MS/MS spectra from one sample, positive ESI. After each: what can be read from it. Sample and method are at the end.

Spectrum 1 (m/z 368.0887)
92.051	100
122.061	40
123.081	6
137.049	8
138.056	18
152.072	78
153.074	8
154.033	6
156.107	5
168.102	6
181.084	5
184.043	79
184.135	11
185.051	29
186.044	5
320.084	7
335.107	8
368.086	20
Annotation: Pantoprazole sulfide, C16H15F2N3O3S, [M+H]+, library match (level 2). SMILES COc1ccnc(CSc2nc3cc(OC(F)F)ccc3[nH]2)c1OC. RT = 4.5 min.
Fragment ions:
- 122.061 C7H8NO+
- 185.051 C11H6FN2+
- 320.084 C15H12F2N3O3+ (CH4S lost)
- 368.086 precursor

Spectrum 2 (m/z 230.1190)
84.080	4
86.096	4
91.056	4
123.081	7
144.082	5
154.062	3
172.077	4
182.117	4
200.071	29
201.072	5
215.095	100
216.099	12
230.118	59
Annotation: C14H16NO2+; most likely C14H15NO2 as [M+H]+. No structure assigned. Confidence 0.95. RT = 0.7 min.
Fragment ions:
- 84.080 C5H10N+
- 91.056 C7H7+
- 144.082 C10H10N+ (C4H6O2 lost)
- 172.077 C11H10NO+ (C3H6O lost)
- 200.071 C12H10NO2+ (C2H6 lost)
- 215.095 C13H13NO2+•
- 230.118 precursor

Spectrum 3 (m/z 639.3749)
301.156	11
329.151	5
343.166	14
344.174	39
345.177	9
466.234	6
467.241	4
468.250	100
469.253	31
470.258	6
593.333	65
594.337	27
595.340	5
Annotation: C35H51N4O7+; most likely C35H50N4O7 as [M+H]+. No structure assigned. Likely class: Tetrapyrroles and derivatives. Confidence 0.93. RT = 4.8 min.
Fragment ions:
- 301.156 C17H21N2O3+
- 329.151 C18H21N2O4+
- 343.166 C19H23N2O4+
- 344.174 C16H26NO7+
- 466.234 C26H32N3O5+
- 468.250 C26H34N3O5+
- 593.333 C33H45N4O6+ (C2H6O lost)

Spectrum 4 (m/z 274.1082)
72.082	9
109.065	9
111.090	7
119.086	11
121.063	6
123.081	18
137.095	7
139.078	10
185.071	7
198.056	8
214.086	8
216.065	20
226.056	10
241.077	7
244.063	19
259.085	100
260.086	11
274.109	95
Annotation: C15H16NO4+; most likely C15H15NO4 as [M+H]+. No structure assigned. Confidence 0.94. RT = 0.8 min.
Fragment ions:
- 72.082 C4H10N+
- 109.065 C7H9O+
- 119.086 C9H11+
- 198.056 C12H8NO2+ (C3H8O2 lost)
- 244.063 C13H10NO4+ (C2H6 lost)
- 259.085 C14H13NO4+•
- 274.109 precursor

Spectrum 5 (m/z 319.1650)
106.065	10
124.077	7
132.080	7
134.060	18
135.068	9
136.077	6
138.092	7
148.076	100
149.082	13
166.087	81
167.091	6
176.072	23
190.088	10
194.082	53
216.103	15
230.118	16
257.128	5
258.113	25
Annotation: C17H23N2O4+; most likely C17H22N2O4 as [M+H]+. No structure assigned. Confidence 0.85. RT = 4.3 min.
Fragment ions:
- 106.065 C7H8N+
- 124.077 C7H10NO+
- 134.060 C8H8NO+
- 136.077 C8H10NO+
- 138.092 C8H12NO+
- 148.076 C9H10NO+
- 166.087 C9H12NO2+
- 176.072 C10H10NO2+
- 190.088 C11H12NO2+
- 194.082 C10H12NO3+
- 216.103 C13H14NO2+
- 230.118 C14H16NO2+ (C3H7NO2 lost)
- 258.113 C15H16NO3+ (C2H7NO lost)

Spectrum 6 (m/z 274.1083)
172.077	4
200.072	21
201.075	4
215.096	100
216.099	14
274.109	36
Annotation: Tentative composition C15H16NO4+. Confidence 0.64. RT = 0.4 min.
Fragment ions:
- 172.077 C11H10NO+
- 200.072 C12H10NO2+ (C3H6O2 lost)
- 215.096 C13H13NO2+•
- 274.109 precursor

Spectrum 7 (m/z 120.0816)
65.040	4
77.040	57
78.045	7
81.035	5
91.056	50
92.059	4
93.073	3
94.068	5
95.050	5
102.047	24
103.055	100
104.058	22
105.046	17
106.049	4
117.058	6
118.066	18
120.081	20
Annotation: The ion is C8H10N+. Possibly formed in the source. Confidence 1.00. RT = 0.5 min.
Fragment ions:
- 65.040 C5H5+ (C3H5N lost)
- 77.040 C6H5+ (C2H5N lost)
- 91.056 C7H7+ (CH3N lost)
- 102.047 C8H6+•
- 103.055 C8H7+ (NH3 lost)
- 120.081 precursor

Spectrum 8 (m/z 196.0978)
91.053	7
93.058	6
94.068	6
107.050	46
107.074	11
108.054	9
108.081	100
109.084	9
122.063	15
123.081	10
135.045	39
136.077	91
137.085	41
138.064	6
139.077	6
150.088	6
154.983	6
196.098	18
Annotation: The ion is C10H14NO3+. Confidence 0.95. RT = 4.0 min.
Fragment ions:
- 107.050 C7H7O+ (C3H7NO2 lost)
- 107.074 C7H9N+•
- 108.081 C7H10N+ (C3H4O3 lost)
- 135.045 C8H7O2+ (C2H7NO lost)
- 136.077 C8H10NO+ (C2H4O2 lost)
- 137.085 C8H11NO+•
- 139.077 C8H11O2+ (C2H3NO lost)
- 196.098 precursor

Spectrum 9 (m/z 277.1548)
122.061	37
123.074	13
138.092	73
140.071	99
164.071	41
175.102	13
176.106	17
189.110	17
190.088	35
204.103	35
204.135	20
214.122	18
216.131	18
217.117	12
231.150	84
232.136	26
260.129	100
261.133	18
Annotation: Tentative composition C15H21N2O3+. Confidence 0.80. RT = 5.1 min.
Fragment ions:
- 122.061 C7H8NO+
- 138.092 C8H12NO+
- 140.071 C7H10NO2+
- 164.071 C9H10NO2+
- 190.088 C11H12NO2+ (C4H9NO lost)
- 204.103 C12H14NO2+ (C3H7NO lost)
- 214.122 C14H16NO+ (CH5NO2 lost)
- 231.150 C14H19N2O+ (CH2O2 lost)
- 232.136 C14H18NO2+ (CH3NO lost)
- 260.129 C15H18NO3+ (NH3 lost)

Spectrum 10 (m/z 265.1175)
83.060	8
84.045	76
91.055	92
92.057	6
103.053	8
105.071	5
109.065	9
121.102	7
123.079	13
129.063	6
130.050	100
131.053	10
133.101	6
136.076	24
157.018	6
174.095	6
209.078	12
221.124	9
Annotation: Formula C13H16N2O4, ion [M+H]+. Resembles Phenylacetylglutamine (NC(=O)CCC(NC(=O)Cc1ccccc1)C(=O)O) but not peak for peak; possibly an isomer. RT = 1.9 min.
Fragment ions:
- 83.060 C4H7N2+
- 84.045 C4H6NO+
- 91.055 C7H7+
- 130.050 C5H8NO3+
- 136.076 C8H10NO+

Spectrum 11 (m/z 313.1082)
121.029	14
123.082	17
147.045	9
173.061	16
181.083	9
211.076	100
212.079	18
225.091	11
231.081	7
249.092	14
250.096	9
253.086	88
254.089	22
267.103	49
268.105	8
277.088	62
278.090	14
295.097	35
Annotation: The ion is C18H17O5+. Confidence 0.99. RT = 3.9 min.
Fragment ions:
- 121.029 C7H5O2+
- 147.045 C9H7O2+
- 173.061 C11H9O2+
- 211.076 C14H11O2+
- 225.091 C15H13O2+ (C3H4O3 lost)
- 231.081 C17H11O+ (CH6O4 lost)
- 249.092 C17H13O2+ (CH2O2 + H2O lost)
- 253.086 C16H13O3+ (C2H4O2 lost)
- 267.103 C17H15O3+ (CH2O2 lost)
- 277.088 C18H13O3+ (2 H2O lost)
- 295.097 C18H15O4+ (H2O lost)

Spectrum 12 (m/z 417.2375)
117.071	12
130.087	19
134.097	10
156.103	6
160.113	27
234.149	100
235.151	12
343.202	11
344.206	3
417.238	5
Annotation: [M+H]+, C23H32N2O5, CCOC(=O)C(CCc1ccccc1)NC(C)C(=O)N1C(C(=O)O)CC2CCCC21, ramipril [level 2] Alternative with the same formula: Zabicipril (CCOC(=O)C(CCc1ccccc1)NC(C)C(=O)N1C2CCC(CC2)C1C(=O)O). RT = 4.9 min.
Fragment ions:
- 117.071 C9H9+
- 130.087 C6H12NO2+
- 134.097 C9H12N+
- 156.103 C8H14NO2+
- 160.113 C11H14N+
- 234.149 C14H20NO2+
- 343.202 C20H27N2O3+ (C3H6O2 lost)
- 417.238 precursor

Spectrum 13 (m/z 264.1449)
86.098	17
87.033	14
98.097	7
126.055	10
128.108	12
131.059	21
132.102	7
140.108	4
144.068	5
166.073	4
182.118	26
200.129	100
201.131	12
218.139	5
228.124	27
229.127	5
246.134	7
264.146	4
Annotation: C11H22NO6+; most likely C11H21NO6 as [M+H]+. No structure assigned. Likely class: Carboxylic acids and derivatives. Confidence 0.98. RT = 0.4 min.
Fragment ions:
- 86.098 C5H12N+
- 98.097 C6H12N+
- 126.055 C6H8NO2+
- 128.108 C7H14NO+
- 132.102 C6H14NO2+
- 182.118 C10H16NO2+ (CH6O4 lost)
- 200.129 C10H18NO3+ (CH2O2 + H2O lost)
- 218.139 C10H20NO4+ (CH2O2 lost)
- 228.124 C11H18NO4+ (2 H2O lost)
- 246.134 C11H20NO5+ (H2O lost)
- 264.146 precursor
Possible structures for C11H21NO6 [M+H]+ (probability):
- CC(C)CC(NCC(=O)C(O)C(O)CO)C(=O)O: 19%
- CC(C)CC(NCC1(O)OCC(O)C1O)C(=O)O (in silico): 16%
- something else: 65%

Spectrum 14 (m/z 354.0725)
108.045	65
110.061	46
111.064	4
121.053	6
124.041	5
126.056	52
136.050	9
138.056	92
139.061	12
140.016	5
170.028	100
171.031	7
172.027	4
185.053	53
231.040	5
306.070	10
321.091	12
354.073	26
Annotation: [M+H]+ of 4'-O-Demethyl pantoprazole sulfide (C15H13F2N3O3S); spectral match. COc1c(CSc2nc3ccc(OC(F)F)cc3[nH]2)[nH]ccc1=O. RT = 4.4 min.
Fragment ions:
- 138.056 C7H8NO2+ from *Cc1[nH]ccc(=O)c1OC
- 306.070 C14H10F2N3O3+ (CH4S lost)
- 354.073 precursor

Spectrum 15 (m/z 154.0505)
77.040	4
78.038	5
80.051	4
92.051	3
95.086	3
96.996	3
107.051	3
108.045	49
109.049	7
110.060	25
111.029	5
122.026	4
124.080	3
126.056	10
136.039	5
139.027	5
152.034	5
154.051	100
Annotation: C7H8NO3+; most likely C7H7NO3 as [M+H]+. No structure assigned. Confidence 0.96. RT = 0.6 min.
Fragment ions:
- 92.051 C6H6N+ (CH2O3 lost)
- 108.045 C6H6NO+ (CH2O2 lost)
- 110.060 C6H8NO+ (CO2 lost)
- 126.056 C6H8NO2+ (CO lost)
- 139.027 C6H5NO3+•
- 154.051 precursor
Possible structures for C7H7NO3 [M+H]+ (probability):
- 1-Methyl-6-oxo-1,6-dihydropyridine-3-carboxylic acid, Cn1cc(C(=O)O)ccc1=O: 18%
- something else: 82%

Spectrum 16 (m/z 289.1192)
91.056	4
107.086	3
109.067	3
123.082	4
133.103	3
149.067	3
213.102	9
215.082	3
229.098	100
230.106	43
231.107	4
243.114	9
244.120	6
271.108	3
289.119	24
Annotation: C15H17N2O4+; most likely C15H16N2O4 as [M+H]+. No structure assigned. Confidence 0.77. RT = 3.6 min.
Fragment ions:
- 213.102 C13H13N2O+ (C2H4O3 lost)
- 229.098 C13H13N2O2+ (C2H4O2 lost)
- 230.106 C13H14N2O2+•
- 243.114 C14H15N2O2+ (CH2O2 lost)
- 289.119 precursor

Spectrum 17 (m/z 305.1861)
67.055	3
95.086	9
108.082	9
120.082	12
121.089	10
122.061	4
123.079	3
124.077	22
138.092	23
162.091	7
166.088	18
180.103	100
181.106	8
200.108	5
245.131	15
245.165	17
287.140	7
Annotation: The ion is C17H25N2O3+. Confidence 0.98. RT = 4.2 min.
Fragment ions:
- 95.086 C7H11+
- 108.082 C7H10N+
- 120.082 C8H10N+
- 124.077 C7H10NO+
- 138.092 C8H12NO+
- 162.091 C10H12NO+
- 166.088 C9H12NO2+
- 180.103 C10H14NO2+
- 200.108 C13H14NO+
- 245.131 C14H17N2O2+ (C3H8O lost)
- 245.165 C15H21N2O+ (C2H4O2 lost)

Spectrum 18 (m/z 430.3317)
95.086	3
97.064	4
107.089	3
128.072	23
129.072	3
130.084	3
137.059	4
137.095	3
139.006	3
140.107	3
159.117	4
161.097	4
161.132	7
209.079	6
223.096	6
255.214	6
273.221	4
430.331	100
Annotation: The ion is C27H44NO3+. Confidence 0.93. RT = 4.8 min.
Fragment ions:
- 95.086 C7H11+
- 128.072 C6H10NO2+
- 140.107 C8H14NO+
- 159.117 C12H15+
- 161.097 C11H13O+
- 161.132 C12H17+
- 255.214 C19H27+
- 273.221 C19H29O+
- 430.331 precursor

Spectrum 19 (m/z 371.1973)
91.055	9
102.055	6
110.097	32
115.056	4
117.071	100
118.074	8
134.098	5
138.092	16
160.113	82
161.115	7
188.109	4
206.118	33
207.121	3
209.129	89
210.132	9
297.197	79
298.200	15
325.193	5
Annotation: The ion is C21H27N2O4+. Confidence 1.00. RT = 5.1 min.
Fragment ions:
- 91.055 C7H7+
- 102.055 C4H8NO2+
- 110.097 C7H12N+
- 117.071 C9H9+
- 134.098 C9H12N+
- 138.092 C8H12NO+
- 160.113 C11H14N+
- 206.118 C12H16NO2+
- 209.129 C11H17N2O2+
- 297.197 C19H25N2O+ (C2H2O3 lost)
- 325.193 C20H25N2O2+ (CH2O2 lost)

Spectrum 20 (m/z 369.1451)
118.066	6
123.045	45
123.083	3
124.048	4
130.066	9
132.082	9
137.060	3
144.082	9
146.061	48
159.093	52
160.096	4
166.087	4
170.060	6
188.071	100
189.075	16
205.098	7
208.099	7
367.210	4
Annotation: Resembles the [M+H]+ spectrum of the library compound (O=C(CCc1ccccc1)NC(Cc1c[nH]c2ccccc12)C(=O)O, m/z 337.1547); the precursor differs by +O2. So [M+H]+ of C20H20N2O5. Reads as two more oxygens. The formula is firmer than the structure. RT = 4.3 min.
Fragment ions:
- 118.066 C8H8N+
- 130.066 C9H8N+
- 132.082 C9H10N+
- 144.082 C10H10N+
- 146.061 C9H8NO+
- 159.093 C10H11N2+
- 188.071 C11H10NO2+
- 205.098 C11H13N2O2+

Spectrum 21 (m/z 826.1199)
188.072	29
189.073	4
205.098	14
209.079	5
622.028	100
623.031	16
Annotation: Unassigned. RT = 1.0 min

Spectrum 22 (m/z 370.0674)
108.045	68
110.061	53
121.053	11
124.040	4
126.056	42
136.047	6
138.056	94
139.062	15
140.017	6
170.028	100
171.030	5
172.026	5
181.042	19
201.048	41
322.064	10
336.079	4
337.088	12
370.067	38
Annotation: C15H14F2N3O4S+; most likely C15H13F2N3O4S as [M+H]+. No structure assigned. Confidence 0.97. RT = 3.5 min.
Fragment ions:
- 121.053 C7H7NO+•
- 124.040 C6H6NO2+
- 138.056 C7H8NO2+
- 172.026 C4H8F2NO2S+
- 322.064 C14H10F2N3O4+ (CH4S lost)
- 336.079 C15H12F2N3O4+ (H2S lost)
- 337.088 C15H13F2N3O4+•
- 370.067 precursor
Possible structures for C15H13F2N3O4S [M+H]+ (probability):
- COc1c(CS(=O)c2nc3ccc(OC(F)F)cc3[nH]2)[nH]ccc1=O: 30%
- COc1c(CSc2nc3cc(O)c(OC(F)F)cc3[nH]2)[nH]ccc1=O (in silico): 3%
- something else: 67%

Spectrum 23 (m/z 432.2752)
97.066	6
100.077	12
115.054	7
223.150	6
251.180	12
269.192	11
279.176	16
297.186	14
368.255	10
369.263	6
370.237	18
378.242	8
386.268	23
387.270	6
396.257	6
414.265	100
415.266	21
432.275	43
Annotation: The ion is C25H38NO5+. Confidence 0.98. RT = 4.6 min.
Fragment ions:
- 97.066 C6H9O+
- 100.077 C5H10NO+
- 223.150 C17H19+
- 251.180 C19H23+
- 269.192 C19H25O+
- 297.186 C20H25O2+
- 368.255 C21H36O5+•
- 396.257 C25H34NO3+ (2 H2O lost)
- 414.265 C25H36NO4+ (H2O lost)
- 432.275 precursor

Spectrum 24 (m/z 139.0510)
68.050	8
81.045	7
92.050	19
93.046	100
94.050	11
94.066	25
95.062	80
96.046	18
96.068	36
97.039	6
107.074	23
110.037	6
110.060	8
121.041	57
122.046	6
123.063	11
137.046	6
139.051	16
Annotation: C6H7N2O2+; most likely C6H6N2O2 as [M+H]+. No structure assigned. Confidence 0.97. RT = 0.3 min.
Fragment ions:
- 68.050 C4H6N+ (C2HNO2 lost)
- 81.045 C4H5N2+ (C2H2O2 lost)
- 93.046 C5H5N2+ (CH2O2 lost)
- 95.062 C5H7N2+ (CO2 lost)
- 96.046 C5H6NO+ (HNCO lost)
- 121.041 C6H5N2O+ (H2O lost)
Possible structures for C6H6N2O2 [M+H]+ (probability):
- Urocanic acid, O=C(O)C=Cc1cnc[nH]1: 39%
- 3-imino-4H-pyridine-2-carboxylic acid, N=C1CC=CN=C1C(=O)O: 3%
- 4H-diazepine-7-carboxylic acid, O=C(O)C1=NN=CCC=C1: 3%
- something else: 55%

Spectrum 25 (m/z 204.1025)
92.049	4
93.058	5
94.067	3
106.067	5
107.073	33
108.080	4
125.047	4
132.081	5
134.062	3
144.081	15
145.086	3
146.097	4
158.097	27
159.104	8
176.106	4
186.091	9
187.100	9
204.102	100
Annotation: The ion is C12H14NO2+. Confidence 0.99. RT = 0.5 min.
Fragment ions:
- 93.058 C6H7N+•
- 106.067 C7H8N+ (C5H6O2 lost)
- 107.073 C7H9N+•
- 125.047 C6H7NO2+•
- 132.081 C9H10N+ (C3H4O2 lost)
- 134.062 C8H8NO+ (C4H6O lost)
- 144.081 C10H10N+ (C2H4O2 lost)
- 146.097 C10H12N+ (C2H2O2 lost)
- 158.097 C11H12N+ (CH2O2 lost)
- 159.104 C11H13N+•
- 186.091 C12H12NO+ (H2O lost)
- 187.100 C12H13NO+•
- 204.102 precursor
Possible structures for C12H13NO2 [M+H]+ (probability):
- Cc1ccc(Cc2ccc(CO)o2)cn1 (in silico): 11%
- something else: 89%

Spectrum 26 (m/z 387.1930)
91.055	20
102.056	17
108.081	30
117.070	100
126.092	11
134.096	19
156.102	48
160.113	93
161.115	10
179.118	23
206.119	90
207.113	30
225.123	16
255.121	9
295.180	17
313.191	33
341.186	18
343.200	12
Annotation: C21H27N2O5+; most likely C21H26N2O5 as [M+H]+. No structure assigned. Confidence 0.91. RT = 4.4 min.
Fragment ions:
- 91.055 C7H7+
- 102.056 C4H8NO2+
- 108.081 C7H10N+
- 117.070 C9H9+
- 126.092 C7H12NO+
- 134.096 C9H12N+
- 156.102 C8H14NO2+
- 160.113 C11H14N+
- 179.118 C10H15N2O+
- 206.119 C12H16NO2+
- 207.113 C11H15N2O2+
- 225.123 C11H17N2O3+
- 313.191 C19H25N2O2+ (C2H2O3 lost)
- 341.186 C20H25N2O3+ (CH2O2 lost)

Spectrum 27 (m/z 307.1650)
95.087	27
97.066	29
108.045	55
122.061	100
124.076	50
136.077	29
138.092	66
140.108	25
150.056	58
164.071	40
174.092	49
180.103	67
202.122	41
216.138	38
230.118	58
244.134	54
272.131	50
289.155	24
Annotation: C16H23N2O4+; most likely C16H22N2O4 as [M+H]+. No structure assigned. Confidence 0.87. RT = 4.3 min.
Fragment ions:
- 95.087 C7H11+
- 97.066 C6H9O+
- 108.045 C6H6NO+
- 122.061 C7H8NO+
- 124.076 C7H10NO+
- 136.077 C8H10NO+
- 138.092 C8H12NO+
- 140.108 C8H14NO+
- 150.056 C8H8NO2+
- 164.071 C9H10NO2+
- 174.092 C11H12NO+
- 180.103 C10H14NO2+
- 216.138 C14H18NO+ (C2H5NO3 lost)
- 230.118 C14H16NO2+ (C2H7NO2 lost)
- 244.134 C15H18NO2+ (CH5NO2 lost)
- 272.131 C16H18NO3+ (H2O + NH3 lost)
- 289.155 C16H21N2O3+ (H2O lost)

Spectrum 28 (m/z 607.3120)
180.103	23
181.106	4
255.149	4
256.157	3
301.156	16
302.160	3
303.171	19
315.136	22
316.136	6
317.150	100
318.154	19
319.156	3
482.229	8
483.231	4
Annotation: C33H43N4O7+; most likely C33H42N4O7 as [M+H]+. No structure assigned. Likely class: Tetrapyrroles and derivatives. Confidence 0.97. RT = 4.8 min.
Fragment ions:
- 180.103 C10H14NO2+
- 301.156 C17H21N2O3+
- 303.171 C17H23N2O3+
- 315.136 C17H19N2O4+
- 317.150 C17H21N2O4+
- 482.229 C26H32N3O6+
Possible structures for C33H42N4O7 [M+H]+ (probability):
- C=CC1=C(C)C(Cc2[nH]c(Cc3[nH]c(C=C4NC(=O)C(C)C4CC)c(C)c3CCC(=O)O)c(CC(O)C(=O)O)c2C)NC1=O: 8%
- C=CC1=C(C)C(Cc2[nH]c(Cc3[nH]c(C=C4NC(=O)C(C)C4CCO)c(C)c3CCC(=O)O)c(CCC(=O)O)c2C)NC1=O: 4%
- C=CC1=C(C)C(Cc2[nH]c(Cc3[nH]c(C=C4NC(=O)C(C)C4C(C)O)c(C)c3CCC(=O)O)c(CCC(=O)O)c2C)NC1=O: 4%
- CC=C1C(=O)NC(Cc2[nH]c(Cc3[nH]c(C=C4NC(=O)C(C)C4CC)c(C)c3CCC(=O)O)c(CCC(=O)O)c2C)C1=CO: 3%
- something else: 81%

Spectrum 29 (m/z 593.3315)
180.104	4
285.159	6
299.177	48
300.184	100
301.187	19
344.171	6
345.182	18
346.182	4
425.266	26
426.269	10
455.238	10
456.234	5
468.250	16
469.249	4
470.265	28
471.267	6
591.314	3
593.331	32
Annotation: C33H45N4O6+; most likely C33H44N4O6 as [M+H]+. No structure assigned. Likely class: Tetrapyrroles and derivatives. Confidence 0.93. RT = 4.9 min.
Fragment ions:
- 299.177 C18H23N2O2+
- 345.182 C19H25N2O4+
- 346.182 C23H24NO2+
- 425.266 C22H37N2O6+
- 468.250 C26H34N3O5+
- 470.265 C26H36N3O5+
- 593.331 precursor
Possible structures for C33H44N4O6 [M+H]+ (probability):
- Urobilinogen, CCC1=C(C)C(Cc2[nH]c(Cc3[nH]c(CC4NC(=O)C(C)=C4CC)c(C)c3CCC(=O)O)c(CCC(=O)O)c2C)NC1=O: 49%
- CCC=C(C)C(Cc1[nH]c(C=C2N=C(CC3NC(=O)C(C)=C3CC)C(C)=C2CCC(=O)O)c(CCC(=O)O)c1C)NC=O: 4%
- something else: 47%

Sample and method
Organism listed for the study: Homo sapiens
MS platform: maXis
Study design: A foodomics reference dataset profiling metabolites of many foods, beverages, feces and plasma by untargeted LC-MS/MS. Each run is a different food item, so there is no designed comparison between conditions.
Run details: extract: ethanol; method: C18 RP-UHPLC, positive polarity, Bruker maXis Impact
Dataset: CIAO C18-LC-MS/MS Positive Polarity
Accession: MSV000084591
